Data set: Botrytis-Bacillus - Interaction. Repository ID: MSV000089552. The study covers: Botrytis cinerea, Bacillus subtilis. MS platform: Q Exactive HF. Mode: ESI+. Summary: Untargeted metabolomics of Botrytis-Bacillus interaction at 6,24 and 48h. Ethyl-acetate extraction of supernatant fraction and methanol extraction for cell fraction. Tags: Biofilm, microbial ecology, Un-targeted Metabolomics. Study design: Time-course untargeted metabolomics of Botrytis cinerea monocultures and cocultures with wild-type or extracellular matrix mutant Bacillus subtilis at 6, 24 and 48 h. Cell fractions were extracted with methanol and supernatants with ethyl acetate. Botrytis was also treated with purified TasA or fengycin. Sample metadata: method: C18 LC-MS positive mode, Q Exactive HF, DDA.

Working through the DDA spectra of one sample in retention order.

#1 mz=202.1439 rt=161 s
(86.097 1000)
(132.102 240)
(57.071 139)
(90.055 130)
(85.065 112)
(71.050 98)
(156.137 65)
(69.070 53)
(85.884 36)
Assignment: Likely formula C10H19NO3 ([M+H]+, ion C10H20NO3+). Confidence 0.99.
Assigned peaks: m/z 132.102 C6H14NO2+; m/z 90.055 C3H8NO2+; m/z 86.097 C5H12N+; m/z 85.065 C5H9O+; m/z 71.050 C4H7O+; m/z 69.070 C5H9+; m/z 57.071 C4H9+

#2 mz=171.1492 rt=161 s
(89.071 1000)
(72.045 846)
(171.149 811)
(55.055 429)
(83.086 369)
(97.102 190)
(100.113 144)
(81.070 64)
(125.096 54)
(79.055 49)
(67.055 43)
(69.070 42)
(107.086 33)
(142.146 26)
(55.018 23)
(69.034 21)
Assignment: Likely formula C9H18N2O ([M+H]+, ion C9H19N2O+). Confidence 0.90.
Assigned peaks: m/z 171.149 precursor; m/z 125.096 C8H13O+; m/z 100.113 C6H14N+; m/z 97.102 C7H13+; m/z 89.071 C3H9N2O+; m/z 83.086 C6H11+; m/z 81.070 C6H9+; m/z 79.055 C6H7+; m/z 72.045 C3H6NO+; m/z 69.070 C5H9+; m/z 67.055 C5H7+; m/z 55.055 C4H7+
Possible structures for C9H18N2O [M+H]+ (probability): 3-Cyclohexyl-1,1-dimethylurea, CN(C)C(=O)NC1CCCCC1 (49%); other (51%)

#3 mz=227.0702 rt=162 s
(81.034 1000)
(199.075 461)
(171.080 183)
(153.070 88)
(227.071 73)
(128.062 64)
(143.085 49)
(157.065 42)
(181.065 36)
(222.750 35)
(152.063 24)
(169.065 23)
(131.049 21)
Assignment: Composition C14H11O3+; not identified further. Confidence 1.00.
Assigned peaks: m/z 227.071 precursor; m/z 199.075 C13H11O2+; m/z 171.080 C12H11O+; m/z 157.065 C11H9O+; m/z 153.070 C12H9+; m/z 143.085 C11H11+; m/z 81.034 C5H5O+

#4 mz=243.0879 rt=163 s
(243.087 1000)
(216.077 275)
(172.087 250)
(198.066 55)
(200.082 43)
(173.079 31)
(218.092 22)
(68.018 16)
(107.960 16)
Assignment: lumichrome, Cc1cc2nc3[nH]c(=O)[nH]c(=O)c3nc2cc1C; C12H10N4O2, [M+H]+. No standard was run. Confidence 0.94.
Assigned peaks: m/z 243.087 precursor; m/z 216.077 C11H10N3O2+; m/z 200.082 C11H10N3O+; m/z 198.066 C11H8N3O+; m/z 172.087 C10H10N3+
Possible structures for C12H10N4O2 [M+H]+ (probability): lumichrome, Cc1cc2nc3[nH]c(=O)[nH]c(=O)c3nc2cc1C (94%); other (6%)

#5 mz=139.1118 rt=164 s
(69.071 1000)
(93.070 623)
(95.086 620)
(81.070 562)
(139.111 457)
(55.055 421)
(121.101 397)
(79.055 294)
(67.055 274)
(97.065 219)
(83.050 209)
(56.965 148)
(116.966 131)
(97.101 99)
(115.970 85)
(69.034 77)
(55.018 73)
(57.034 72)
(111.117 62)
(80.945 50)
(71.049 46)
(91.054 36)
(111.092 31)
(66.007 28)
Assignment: Composition C9H15O+; not identified further. Confidence 1.00.
Assigned peaks: m/z 139.111 precursor; m/z 121.101 C9H13+; m/z 111.117 C8H15+; m/z 97.101 C7H13+; m/z 97.065 C6H9O+; m/z 95.086 C7H11+; m/z 93.070 C7H9+; m/z 83.050 C5H7O+; m/z 81.070 C6H9+; m/z 79.055 C6H7+; m/z 71.049 C4H7O+; m/z 69.071 C5H9+; m/z 69.034 C4H5O+; m/z 67.055 C5H7+; m/z 57.034 C3H5O+; m/z 55.055 C4H7+; m/z 55.018 C3H3O+

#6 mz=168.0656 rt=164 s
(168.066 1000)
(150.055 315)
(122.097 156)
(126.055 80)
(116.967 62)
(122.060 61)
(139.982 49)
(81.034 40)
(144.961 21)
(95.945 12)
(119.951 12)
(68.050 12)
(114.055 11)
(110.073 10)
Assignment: Likely formula C8H9NO3 ([M+H]+, ion C8H10NO3+). Confidence 0.98.
Assigned peaks: m/z 168.066 precursor; m/z 150.055 C8H8NO2+; m/z 126.055 C6H8NO2+; m/z 122.060 C7H8NO+; m/z 81.034 C5H5O+

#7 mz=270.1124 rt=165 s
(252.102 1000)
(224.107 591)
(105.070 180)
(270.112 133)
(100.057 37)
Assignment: Likely formula C16H15NO3 ([M+H]+, ion C16H16NO3+). Confidence 0.98.
Assigned peaks: m/z 270.112 precursor; m/z 252.102 C16H14NO2+; m/z 224.107 C15H14NO+; m/z 105.070 C8H9+

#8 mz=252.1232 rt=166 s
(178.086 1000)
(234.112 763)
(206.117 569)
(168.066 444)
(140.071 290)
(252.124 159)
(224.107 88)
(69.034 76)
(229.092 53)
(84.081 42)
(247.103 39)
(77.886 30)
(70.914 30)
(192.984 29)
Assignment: Composition C13H18NO4+; not identified further. Confidence 1.00.
Assigned peaks: m/z 252.124 precursor; m/z 234.112 C13H16NO3+; m/z 206.117 C12H16NO2+; m/z 178.086 C10H12NO2+; m/z 168.066 C8H10NO3+; m/z 140.071 C7H10NO2+; m/z 84.081 C5H10N+; m/z 69.034 C4H5O+

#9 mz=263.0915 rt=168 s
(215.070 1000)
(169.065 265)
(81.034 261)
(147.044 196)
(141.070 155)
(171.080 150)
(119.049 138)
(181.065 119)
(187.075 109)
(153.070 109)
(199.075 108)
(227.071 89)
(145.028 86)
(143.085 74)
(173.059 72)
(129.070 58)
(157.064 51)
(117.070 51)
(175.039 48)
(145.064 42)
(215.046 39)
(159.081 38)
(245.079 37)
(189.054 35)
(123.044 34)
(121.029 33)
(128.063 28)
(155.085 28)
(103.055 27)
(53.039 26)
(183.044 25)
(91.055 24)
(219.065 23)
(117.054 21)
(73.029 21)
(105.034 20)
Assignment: Likely formula C14H14O5 ([M+H]+, ion C14H15O5+). Confidence 0.92.
Assigned peaks: m/z 227.071 C14H11O3+; m/z 215.070 C13H11O3+; m/z 187.075 C12H11O2+; m/z 181.065 C13H9O+; m/z 175.039 C10H7O3+; m/z 173.059 C11H9O2+; m/z 171.080 C12H11O+; m/z 169.065 C12H9O+; m/z 157.064 C11H9O+; m/z 153.070 C12H9+; m/z 147.044 C9H7O2+; m/z 145.028 C9H5O2+; m/z 143.085 C11H11+; m/z 141.070 C11H9+; m/z 129.070 C10H9+; m/z 119.049 C8H7O+; m/z 117.070 C9H9+; m/z 81.034 C5H5O+

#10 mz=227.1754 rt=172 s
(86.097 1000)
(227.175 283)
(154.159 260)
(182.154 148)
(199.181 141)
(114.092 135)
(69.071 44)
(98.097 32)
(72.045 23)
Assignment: Composition C12H23N2O2+; not identified further. Confidence 1.00.
Assigned peaks: m/z 227.175 precursor; m/z 199.181 C11H23N2O+; m/z 182.154 C11H20NO+; m/z 154.159 C10H20N+; m/z 114.092 C6H12NO+; m/z 86.097 C5H12N+; m/z 69.071 C5H9+

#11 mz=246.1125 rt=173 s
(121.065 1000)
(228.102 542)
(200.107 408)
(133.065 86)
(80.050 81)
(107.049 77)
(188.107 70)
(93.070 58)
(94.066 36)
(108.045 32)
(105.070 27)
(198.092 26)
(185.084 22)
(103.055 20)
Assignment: Composition C14H16NO3+; not identified further. Confidence 1.00.
Assigned peaks: m/z 228.102 C14H14NO2+; m/z 200.107 C13H14NO+; m/z 188.107 C12H14NO+; m/z 133.065 C9H9O+; m/z 121.065 C8H9O+; m/z 107.049 C7H7O+; m/z 93.070 C7H9+; m/z 80.050 C5H6N+

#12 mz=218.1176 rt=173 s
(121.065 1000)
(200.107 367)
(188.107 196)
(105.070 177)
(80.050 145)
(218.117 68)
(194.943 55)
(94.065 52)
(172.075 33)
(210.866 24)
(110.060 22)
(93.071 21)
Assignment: Likely formula C13H15NO2 ([M+H]+, ion C13H16NO2+). Confidence 0.88.
Assigned peaks: m/z 218.117 precursor; m/z 200.107 C13H14NO+; m/z 188.107 C12H14NO+; m/z 121.065 C8H9O+; m/z 105.070 C8H9+; m/z 94.065 C6H8N+; m/z 80.050 C5H6N+
Possible structures for C13H15NO2 [M+H]+ (probability): OCc1cccn1CCc1ccc(O)cc1 (in silico) (14%); [4-[[3-(hydroxymethyl)pyrrol-1-yl]methyl]phenyl]methanol, OCc1ccc(Cn2ccc(CO)c2)cc1 (5%); other (81%)

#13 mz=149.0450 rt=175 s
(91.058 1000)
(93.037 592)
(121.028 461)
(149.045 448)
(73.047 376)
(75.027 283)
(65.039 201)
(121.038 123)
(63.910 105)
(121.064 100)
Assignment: No confident match or formula.

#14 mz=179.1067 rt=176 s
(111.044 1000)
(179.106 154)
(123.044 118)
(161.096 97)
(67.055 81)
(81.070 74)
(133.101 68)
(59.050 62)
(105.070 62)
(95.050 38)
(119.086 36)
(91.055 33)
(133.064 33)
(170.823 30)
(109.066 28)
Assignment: Composition C11H15O2+; not identified further. Confidence 1.00.
Assigned peaks: m/z 179.106 precursor; m/z 161.096 C11H13O+; m/z 133.101 C10H13+; m/z 123.044 C7H7O2+; m/z 111.044 C6H7O2+; m/z 105.070 C8H9+; m/z 81.070 C6H9+; m/z 67.055 C5H7+; m/z 59.050 C3H7O+

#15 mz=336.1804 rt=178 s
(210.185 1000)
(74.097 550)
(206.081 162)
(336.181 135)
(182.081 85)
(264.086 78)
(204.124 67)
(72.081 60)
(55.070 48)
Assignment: Level 4: C18H26NO5+.
Assigned peaks: m/z 336.181 precursor; m/z 206.081 C11H12NO3+; m/z 204.124 C9H18NO4+; m/z 182.081 C9H12NO3+; m/z 74.097 C4H12N+; m/z 72.081 C4H10N+

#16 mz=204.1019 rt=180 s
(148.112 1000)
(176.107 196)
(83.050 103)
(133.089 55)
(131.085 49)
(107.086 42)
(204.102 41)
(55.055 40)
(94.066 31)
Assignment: Composition C12H14NO2+; not identified further. Confidence 0.99.
Assigned peaks: m/z 204.102 precursor; m/z 176.107 C11H14NO+; m/z 148.112 C10H14N+; m/z 131.085 C10H11+; m/z 107.086 C8H11+; m/z 83.050 C5H7O+; m/z 55.055 C4H7+

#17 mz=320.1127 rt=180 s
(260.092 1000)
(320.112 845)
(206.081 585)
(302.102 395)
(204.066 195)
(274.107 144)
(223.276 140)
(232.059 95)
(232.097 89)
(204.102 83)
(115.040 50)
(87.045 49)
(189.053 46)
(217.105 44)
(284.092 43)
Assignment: Likely formula C16H17NO6 ([M+H]+, ion C16H18NO6+). Confidence 0.99.
Assigned peaks: m/z 320.112 precursor; m/z 284.092 C16H14NO4+; m/z 274.107 C15H16NO4+; m/z 260.092 C14H14NO4+; m/z 232.097 C13H14NO3+; m/z 206.081 C11H12NO3+; m/z 204.102 C12H14NO2+; m/z 204.066 C11H10NO3+; m/z 115.040 C5H7O3+; m/z 87.045 C4H7O2+

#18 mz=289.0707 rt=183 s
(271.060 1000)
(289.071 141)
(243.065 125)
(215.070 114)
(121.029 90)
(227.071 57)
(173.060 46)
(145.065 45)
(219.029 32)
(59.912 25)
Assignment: Likely formula C15H12O6 ([M+H]+, ion C15H13O6+). Confidence 0.95.
Assigned peaks: m/z 289.071 precursor; m/z 271.060 C15H11O5+; m/z 243.065 C14H11O4+; m/z 227.071 C14H11O3+; m/z 215.070 C13H11O3+; m/z 173.060 C11H9O2+; m/z 145.065 C10H9O+; m/z 121.029 C7H5O2+
